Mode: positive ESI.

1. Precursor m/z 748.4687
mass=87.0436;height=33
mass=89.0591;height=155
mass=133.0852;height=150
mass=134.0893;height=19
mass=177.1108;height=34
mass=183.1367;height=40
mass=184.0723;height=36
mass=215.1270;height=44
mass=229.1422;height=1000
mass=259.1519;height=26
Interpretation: Ion C34H70NO16+, likely [M+NH4]+ of C34H66O16; structure open. tR 7.4 min.
Possible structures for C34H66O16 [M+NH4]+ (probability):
9% COC(=O)CCCCCCCC(=O)OCCOCCOCCOCCOCCOCCOCCOCCOCCOCCOCCOCCO (in silico)
3% O=C(O)CCCCCCCCC(=O)OCCOCCOCCOCCOCCOCCOCCOCCOCCOCCOCCOCCO (in silico)
88% something else
Peaks:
229.1422 C12H21O4+
215.1270 C11H19O4+
183.1367 C11H19O2+
89.0591 C4H9O2+

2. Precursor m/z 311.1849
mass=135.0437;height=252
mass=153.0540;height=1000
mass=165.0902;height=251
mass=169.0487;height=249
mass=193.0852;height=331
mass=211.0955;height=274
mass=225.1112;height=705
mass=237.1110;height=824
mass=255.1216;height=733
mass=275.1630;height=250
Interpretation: The ion is C17H27O5+. tR 7.5 min.
Peaks:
275.1630 C17H23O3+ (2 H2O lost)
255.1216 C13H19O5+ (C4H8 lost)
237.1110 C13H17O4+ (C4H10O lost)
225.1112 C12H17O4+ (C5H10O lost)
211.0955 C11H15O4+ (C6H12O lost)
193.0852 C11H13O3+ (C6H14O2 lost)
169.0487 C8H9O4+ (C9H18O lost)
165.0902 C10H13O2+ (C7H14O3 lost)
153.0540 C8H9O3+ (C9H18O2 lost)
135.0437 C8H7O2+ (C9H20O3 lost)

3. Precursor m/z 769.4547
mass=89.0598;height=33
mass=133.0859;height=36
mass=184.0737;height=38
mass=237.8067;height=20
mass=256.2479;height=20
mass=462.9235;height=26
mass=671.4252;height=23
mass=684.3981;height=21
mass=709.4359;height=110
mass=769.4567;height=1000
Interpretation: Unknown. tR 7.6 min.

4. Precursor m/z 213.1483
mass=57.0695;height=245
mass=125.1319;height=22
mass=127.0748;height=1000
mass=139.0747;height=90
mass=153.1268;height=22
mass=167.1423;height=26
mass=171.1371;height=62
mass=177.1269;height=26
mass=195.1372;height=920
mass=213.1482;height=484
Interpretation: The ion is C12H21O3+. tR 7.6 min.
Peaks:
213.1482 C12H21O3+ (precursor)
195.1372 C12H19O2+ (H2O lost)
171.1371 C10H19O2+ (C2H2O lost)
139.0747 C8H11O2+ (C4H10O lost)
127.0748 C7H11O2+ (C5H10O lost)
57.0695 C4H9+ (C8H12O3 lost)

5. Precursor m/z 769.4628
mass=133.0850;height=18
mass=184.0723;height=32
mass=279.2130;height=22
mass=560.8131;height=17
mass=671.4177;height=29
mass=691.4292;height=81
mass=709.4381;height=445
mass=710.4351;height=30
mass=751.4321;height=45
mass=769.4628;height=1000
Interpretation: Not annotated. tR 7.6 min.

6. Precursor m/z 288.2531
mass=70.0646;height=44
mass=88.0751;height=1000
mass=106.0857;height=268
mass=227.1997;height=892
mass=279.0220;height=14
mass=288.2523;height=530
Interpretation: Lauryl diethanolamide, CCCCCCCCCCCC(=O)N(CCO)CCO or a close isomer (C16H33NO3, [M+H]+). Class: Fatty Acyls. tR 7.7 min.
Possible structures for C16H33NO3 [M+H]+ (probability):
15% Lauryl diethanolamide, CCCCCCCCCCCC(=O)N(CCO)CCO
85% something else
Peaks:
288.2523 C16H34NO3+ (precursor)
227.1997 C14H27O2+ (C2H7NO lost)
106.0857 C4H12NO2+ (C12H22O lost)
88.0751 C4H10NO+
70.0646 C4H8N+

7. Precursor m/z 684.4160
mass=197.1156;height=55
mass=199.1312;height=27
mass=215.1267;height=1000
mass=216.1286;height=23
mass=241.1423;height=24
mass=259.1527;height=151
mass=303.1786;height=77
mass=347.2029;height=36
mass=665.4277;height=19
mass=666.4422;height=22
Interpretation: No annotation. tR 7.8 min.

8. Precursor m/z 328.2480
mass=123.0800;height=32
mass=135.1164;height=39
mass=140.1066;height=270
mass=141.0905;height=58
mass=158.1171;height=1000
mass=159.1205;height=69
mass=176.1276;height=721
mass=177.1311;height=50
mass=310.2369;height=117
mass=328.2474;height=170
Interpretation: Level 2: C18H33NO4 | [M+H]+ | CC(C)CC1NC(=O)CCCCCCCC(C)OC(=O)CC1O No standard was run, so an isomer is possible. tR 7.8 min.
Peaks:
328.2474 C18H34NO4+ (precursor)
310.2369 C18H32NO3+ (H2O lost)
176.1276 C8H18NO3+ (C10H16O lost)
158.1171 C8H16NO2+ (C10H18O2 lost)
140.1066 C8H14NO+ (C10H20O3 lost)
135.1164 C10H15+ (C8H19NO4 lost)
123.0800 C8H11O+

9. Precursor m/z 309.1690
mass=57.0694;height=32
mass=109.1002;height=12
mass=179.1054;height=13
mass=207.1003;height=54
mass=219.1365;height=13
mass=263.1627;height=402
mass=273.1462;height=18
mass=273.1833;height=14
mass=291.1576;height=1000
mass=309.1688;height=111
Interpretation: Ion C17H25O5+, likely [M+H]+ of C17H24O5; structure open. tR 8.2 min.
Peaks:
309.1688 C17H25O5+ (precursor)
291.1576 C17H23O4+ (H2O lost)
263.1627 C16H23O3+ (CH2O2 lost)
207.1003 C12H15O3+ (C5H10O2 lost)

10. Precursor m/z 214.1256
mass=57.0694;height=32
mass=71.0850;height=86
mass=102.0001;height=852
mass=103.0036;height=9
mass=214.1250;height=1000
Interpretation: Best structure, with high confidence: Octhilinone, CCCCCCCCn1sccc1=O (C11H19NOS, [M+H]+). tR 8.3 min.
Possible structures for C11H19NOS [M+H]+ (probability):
97% Octhilinone, CCCCCCCCn1sccc1=O
3% something else
Peaks:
214.1250 C11H20NOS+ (precursor)
102.0001 C3H4NOS+ (C8H16 lost)
71.0850 C5H11+ (piece *CCCCC)

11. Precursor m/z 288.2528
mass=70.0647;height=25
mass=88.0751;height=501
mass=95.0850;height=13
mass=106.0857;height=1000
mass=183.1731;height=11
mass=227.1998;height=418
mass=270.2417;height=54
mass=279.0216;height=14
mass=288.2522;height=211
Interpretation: Putatively Lauryl diethanolamide (C16H33NO3, [M+H]+): C(CCCCCCCCC)CC(=O)N(CCO)CCO The spectrum does not place double bonds or branches. Compound class: Lipids and lipid-like molecules / Fatty Acyls. tR 8.6 min.
Peaks:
288.2522 C16H34NO3+ (precursor)
270.2417 C16H32NO2+ (H2O lost)
227.1998 C14H27O2+ (C2H7NO lost)
106.0857 C4H12NO2+ (C12H22O lost)
88.0751 C4H10NO+
70.0647 C4H8N+

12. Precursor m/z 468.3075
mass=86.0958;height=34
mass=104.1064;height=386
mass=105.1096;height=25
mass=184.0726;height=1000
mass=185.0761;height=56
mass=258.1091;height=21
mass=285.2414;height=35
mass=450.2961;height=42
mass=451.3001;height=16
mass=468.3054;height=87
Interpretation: [M+H]+ of LPC 14:0, C22H46NO7P (rule-based lipid annotation). tR 8.7 min.
Peaks:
468.3054 C22H47NO7P+ (precursor)
450.2961 C22H45NO6P+ (H2O lost)
184.0726 C5H15NO4P+
104.1064 C5H14NO+

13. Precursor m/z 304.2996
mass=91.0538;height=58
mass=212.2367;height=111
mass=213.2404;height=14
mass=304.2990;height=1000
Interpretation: Benzododecinium, CCCCCCCCCCCC[N+](C)(C)Cc1ccccc1 or a close isomer (C21H38N, [M]+). Class: Benzene and substituted derivatives. tR 8.8 min.
Possible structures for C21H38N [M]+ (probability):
96% Benzododecinium, CCCCCCCCCCCC[N+](C)(C)Cc1ccccc1
4% something else
Peaks:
304.2990 C21H38N+ (precursor)
212.2367 C14H30N+ (C7H8 lost)
91.0538 C7H7+

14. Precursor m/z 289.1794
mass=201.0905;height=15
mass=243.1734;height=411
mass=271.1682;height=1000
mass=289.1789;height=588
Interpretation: Ion C18H25O3+, likely [M+H]+ of C18H24O3; structure open. tR 8.8 min.
Peaks:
289.1789 C18H25O3+ (precursor)
271.1682 C18H23O2+ (H2O lost)
243.1734 C17H23O+ (CH2O2 lost)

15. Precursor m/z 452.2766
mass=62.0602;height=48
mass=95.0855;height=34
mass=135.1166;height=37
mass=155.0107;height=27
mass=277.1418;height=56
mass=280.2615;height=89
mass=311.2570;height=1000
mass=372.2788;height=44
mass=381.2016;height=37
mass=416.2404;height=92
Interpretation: lysophosphatidylethanolamine; LPE 16:1; C21H42NO7P; [M+H]+. tR 8.8 min.
Peaks:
311.2570 C19H35O3+ (C2H8NO4P lost)
280.2615 C18H34NO+ (C3H9O6P lost)
62.0602 C2H8NO+

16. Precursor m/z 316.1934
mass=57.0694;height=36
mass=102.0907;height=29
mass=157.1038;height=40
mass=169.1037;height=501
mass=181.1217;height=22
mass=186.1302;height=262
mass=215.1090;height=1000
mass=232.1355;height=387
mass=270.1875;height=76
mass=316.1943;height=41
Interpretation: Ion C16H30NO3S+, likely [M+H]+ of C16H29NO3S; structure open. tR 8.8 min.
Peaks:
316.1943 C16H30NO3S+ (precursor)
270.1875 C15H28NOS+ (CH2O2 lost)
232.1355 C11H22NO2S+ (C5H8O lost)
215.1090 C11H19O2S+ (C5H11NO lost)
186.1302 C10H20NS+ (C6H10O3 lost)
169.1037 C10H17S+ (C6H13NO3 lost)
157.1038 C9H17S+ (C7H13NO3 lost)

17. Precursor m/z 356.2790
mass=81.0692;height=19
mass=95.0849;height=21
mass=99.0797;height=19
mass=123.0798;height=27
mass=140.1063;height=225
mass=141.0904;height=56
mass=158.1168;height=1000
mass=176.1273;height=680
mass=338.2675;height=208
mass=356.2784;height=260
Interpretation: The ion is C20H38NO4+. tR 8.9 min.
Peaks:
356.2784 C20H38NO4+ (precursor)
338.2675 C20H36NO3+ (H2O lost)
176.1273 C8H18NO3+ (C12H20O lost)
158.1168 C8H16NO2+ (C12H22O2 lost)
141.0904 C8H13O2+
140.1063 C8H14NO+

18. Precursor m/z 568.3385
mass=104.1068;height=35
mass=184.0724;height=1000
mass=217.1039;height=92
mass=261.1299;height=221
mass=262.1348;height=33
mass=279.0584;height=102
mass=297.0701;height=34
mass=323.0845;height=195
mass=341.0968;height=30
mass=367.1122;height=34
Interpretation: Fragments are those of a lysophosphatidylcholine. Mass fits LPC 22:6, C30H50NO7P, as [M+H]+. The chain is known only by its carbons and double bonds. tR 9.0 min.
Peaks:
184.0724 C5H15NO4P+

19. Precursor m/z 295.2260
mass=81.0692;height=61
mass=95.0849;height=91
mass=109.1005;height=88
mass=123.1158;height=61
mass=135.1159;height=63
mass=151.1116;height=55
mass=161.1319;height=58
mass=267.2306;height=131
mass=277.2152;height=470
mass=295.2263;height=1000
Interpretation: Ion C18H31O3+, likely [M+H]+ of C18H30O3; structure open. tR 9.0 min.
Possible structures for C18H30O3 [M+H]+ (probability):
8% 13-(3-oxocyclopenten-1-yl)tridecanoic acid, O=C(O)CCCCCCCCCCCCC1=CC(=O)CC1
4% CCCCCC1=C(CCCCCCCC(=O)O)CCC1=O (in silico)
4% 8-((1R,5S)-2-oxo-5-pentylcyclopent-3-en-1-yl)octanoic acid, CCCCCC1C=CC(=O)C1CCCCCCCC(=O)O
84% something else
Peaks:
295.2263 C18H31O3+ (precursor)
277.2152 C18H29O2+ (H2O lost)
267.2306 C17H31O2+ (CO lost)
161.1319 C12H17+ (C6H14O3 lost)
151.1116 C10H15O+ (C8H16O2 lost)
135.1159 C10H15+ (C8H16O3 lost)
123.1158 C9H15+ (C9H16O3 lost)
109.1005 C8H13+ (C10H18O3 lost)
95.0849 C7H11+
81.0692 C6H9+

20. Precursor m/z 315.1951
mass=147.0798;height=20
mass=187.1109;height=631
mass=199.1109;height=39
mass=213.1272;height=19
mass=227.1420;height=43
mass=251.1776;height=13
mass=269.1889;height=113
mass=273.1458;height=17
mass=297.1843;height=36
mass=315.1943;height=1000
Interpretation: C20H26O3, seen as [M+H]+. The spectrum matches 1,4a-dimethyl-9-oxo-7-propan-2-yl-3,4,10,10a-tetrahydro-2H-phenanthrene-1-carboxylic acid, CC(C)c1ccc2c(c1)C(=O)CC1C(C)(C(=O)O)CCCC21C (MSI level 2). Compound class: Lipids and lipid-like molecules / Prenol lipids. tR 9.1 min.
Peaks:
315.1943 C20H27O3+ (precursor)
269.1889 C19H25O+ (CH2O2 lost)
251.1776 C19H23+ (CH2O2 + H2O lost)
227.1420 C16H19O+ (C4H8O2 lost)
213.1272 C15H17O+ (C5H10O2 lost)
199.1109 C14H15O+ (C6H12O2 lost)
187.1109 C13H15O+ (C7H12O2 lost)
147.0798 C10H11O+ (C10H16O2 lost)

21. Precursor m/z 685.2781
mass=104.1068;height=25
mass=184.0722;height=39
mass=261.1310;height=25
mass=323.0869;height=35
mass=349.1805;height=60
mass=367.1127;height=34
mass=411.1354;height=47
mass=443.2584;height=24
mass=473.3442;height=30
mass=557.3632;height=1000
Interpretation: No confident match or formula. tR 9.2 min.

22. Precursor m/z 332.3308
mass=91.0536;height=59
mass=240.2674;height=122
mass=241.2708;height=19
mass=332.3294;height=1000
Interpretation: Benzyl-dimethyl-tetradecylammonium, CCCCCCCCCCCCCC[N+](C)(C)Cc1ccccc1 or a close isomer (C23H42N, [M]+). Class: Benzene and substituted derivatives. tR 9.2 min.
Possible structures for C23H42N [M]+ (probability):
97% Benzyl-dimethyl-tetradecylammonium, CCCCCCCCCCCCCC[N+](C)(C)Cc1ccccc1
3% something else
Peaks:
332.3294 C23H42N+ (precursor)
240.2674 C16H34N+ (C7H8 lost)
91.0536 C7H7+

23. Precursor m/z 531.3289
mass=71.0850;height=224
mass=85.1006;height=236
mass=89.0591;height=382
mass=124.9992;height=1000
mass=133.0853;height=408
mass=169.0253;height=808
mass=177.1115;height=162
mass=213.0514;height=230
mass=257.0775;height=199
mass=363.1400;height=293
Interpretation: Ion C24H52O10P+, likely [M+H]+ of C24H51O10P; structure open. Class: Organic phosphoric acids and derivatives. tR 9.2 min.
Possible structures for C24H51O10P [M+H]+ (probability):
21% CCCCCCCCCCCCOCCOCCOCCOCCOCCOCCOP(=O)(O)O (in silico)
79% something else
Peaks:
363.1400 C12H28O10P+ (C12H24 lost)
257.0775 C8H18O7P+
213.0514 C6H14O6P+
177.1115 C8H17O4+
169.0253 C4H10O5P+
124.9992 C2H6O4P+
89.0591 C4H9O2+
85.1006 C6H13+
71.0850 C5H11+

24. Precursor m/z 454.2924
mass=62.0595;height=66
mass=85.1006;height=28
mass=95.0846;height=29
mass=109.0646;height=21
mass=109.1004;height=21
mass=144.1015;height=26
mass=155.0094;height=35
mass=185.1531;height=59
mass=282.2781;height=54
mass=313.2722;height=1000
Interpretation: Fragments are those of a lysophosphatidylethanolamine. Mass fits LPE 16:0, C21H44NO7P, as [M+H]+. tR 9.3 min.
Peaks:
313.2722 C19H37O3+ (C2H8NO4P lost)
282.2781 C18H36NO+ (C3H9O6P lost)
185.1531 C11H21O2+
62.0595 C2H8NO+

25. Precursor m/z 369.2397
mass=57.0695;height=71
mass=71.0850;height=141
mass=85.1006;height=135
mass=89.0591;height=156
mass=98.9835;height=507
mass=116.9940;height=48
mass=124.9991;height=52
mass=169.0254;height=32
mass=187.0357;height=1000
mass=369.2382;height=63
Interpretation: Ion C17H38O6P+, likely [M+H]+ of C17H37O6P; structure open. Class: Organic phosphoric acids and derivatives. tR 9.3 min.
Possible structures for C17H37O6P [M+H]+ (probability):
23% 2-(2-tridecoxyethoxy)ethyl dihydrogen phosphate, CCCCCCCCCCCCCOCCOCCOP(=O)(O)O
13% 2-[2-(11-methyldodecoxy)ethoxy]ethyl dihydrogen phosphate, CC(C)CCCCCCCCCCOCCOCCOP(=O)(O)O
64% something else
Peaks:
369.2382 C17H38O6P+ (precursor)
187.0357 C4H12O6P+ (C13H26 lost)
124.9991 C2H6O4P+
98.9835 H4O4P+
89.0591 C4H9O2+
85.1006 C6H13+
71.0850 C5H11+
57.0695 C4H9+

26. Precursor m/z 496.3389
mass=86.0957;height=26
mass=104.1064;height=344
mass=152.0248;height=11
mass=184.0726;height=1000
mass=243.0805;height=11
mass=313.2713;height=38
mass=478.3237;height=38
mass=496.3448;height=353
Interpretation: [M+H]+ of LPC 16:0, C24H50NO7P (rule-based lipid annotation). The spectrum gives chain length, not branching or attachment site. tR 9.3 min.
Peaks:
184.0726 C5H15NO4P+
104.1064 C5H14NO+

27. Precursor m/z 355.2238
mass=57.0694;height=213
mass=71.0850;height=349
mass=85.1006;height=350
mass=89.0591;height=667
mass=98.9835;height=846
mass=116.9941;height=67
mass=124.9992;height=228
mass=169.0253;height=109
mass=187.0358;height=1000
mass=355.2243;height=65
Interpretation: Ion C16H36O6P+, likely [M+H]+ of C16H35O6P; structure open. Class: Organic phosphoric acids and derivatives. tR 9.4 min.
Possible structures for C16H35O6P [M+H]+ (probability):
46% 2-(2-dodecoxyethoxy)ethyl dihydrogen phosphate, CCCCCCCCCCCCOCCOCCOP(=O)(O)O
54% something else
Peaks:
355.2243 C16H36O6P+ (precursor)
187.0358 C4H12O6P+ (C12H24 lost)
169.0253 C4H10O5P+ (C12H26O lost)
124.9992 C2H6O4P+
98.9835 H4O4P+
89.0591 C4H9O2+
85.1006 C6H13+
71.0850 C5H11+
57.0694 C4H9+

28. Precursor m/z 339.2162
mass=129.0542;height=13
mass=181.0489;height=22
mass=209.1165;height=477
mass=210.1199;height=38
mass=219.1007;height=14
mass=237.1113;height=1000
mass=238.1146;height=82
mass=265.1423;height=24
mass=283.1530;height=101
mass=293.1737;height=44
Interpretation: The ion is C19H31O5+. Class: Carboxylic acids and derivatives. tR 9.4 min.
Peaks:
293.1737 C17H25O4+ (C2H6O lost)
283.1530 C15H23O5+ (C4H8 lost)
237.1113 C13H17O4+ (C6H14O lost)
209.1165 C12H17O3+ (C7H14O2 lost)

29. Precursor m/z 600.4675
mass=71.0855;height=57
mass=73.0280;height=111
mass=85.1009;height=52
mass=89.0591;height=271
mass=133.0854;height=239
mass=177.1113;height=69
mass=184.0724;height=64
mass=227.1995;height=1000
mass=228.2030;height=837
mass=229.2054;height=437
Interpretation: Polidocanol, CCCCCCCCCCCCOCCOCCOCCOCCOCCOCCOCCOCCOCCO or a close isomer (C30H62O10, [M+NH4]+). Class: Organooxygen compounds. tR 10.1 min.
Possible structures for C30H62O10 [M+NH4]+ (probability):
47% Polidocanol, CCCCCCCCCCCCOCCOCCOCCOCCOCCOCCOCCOCCOCCO
3% CCCCCCCOCCOCCOCCOCCOCCOCCOCCOCCOCCOCCCCC
50% something else
Peaks:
227.1995 C14H27O2+
177.1113 C8H17O4+
89.0591 C4H9O2+
85.1009 C6H13+
73.0280 C3H5O2+
71.0855 C5H11+

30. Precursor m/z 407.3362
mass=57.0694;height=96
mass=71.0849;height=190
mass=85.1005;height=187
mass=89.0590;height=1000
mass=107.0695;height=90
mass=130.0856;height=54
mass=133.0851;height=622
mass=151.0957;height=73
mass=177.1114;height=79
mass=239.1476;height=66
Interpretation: Putatively Laureth-5 (C22H46O6, [M+H]+): CCCCCCCCCCCCOCCOCCOCCOCCOCCO Chain, branch and double-bond positions are not determined. (Organic oxygen compounds > Organooxygen compounds). tR 10.2 min.
Peaks:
239.1476 C10H23O6+ (C12H24 lost)
151.0957 C6H15O4+
85.1005 C6H13+
71.0849 C5H11+
57.0694 C4H9+

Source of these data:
Source given for the study: environmental samples
Mass spectrometer: LTQ Orbitrap Elite
Sample metadata: extract: PPL solid-phase extraction; method: LC-MS/MS positive mode, LTQ Orbitrap Elite; latitude and longitude as deposited: 32.63 N, 117.14 W; setting: surf zone; material: seawater or river water
Dataset: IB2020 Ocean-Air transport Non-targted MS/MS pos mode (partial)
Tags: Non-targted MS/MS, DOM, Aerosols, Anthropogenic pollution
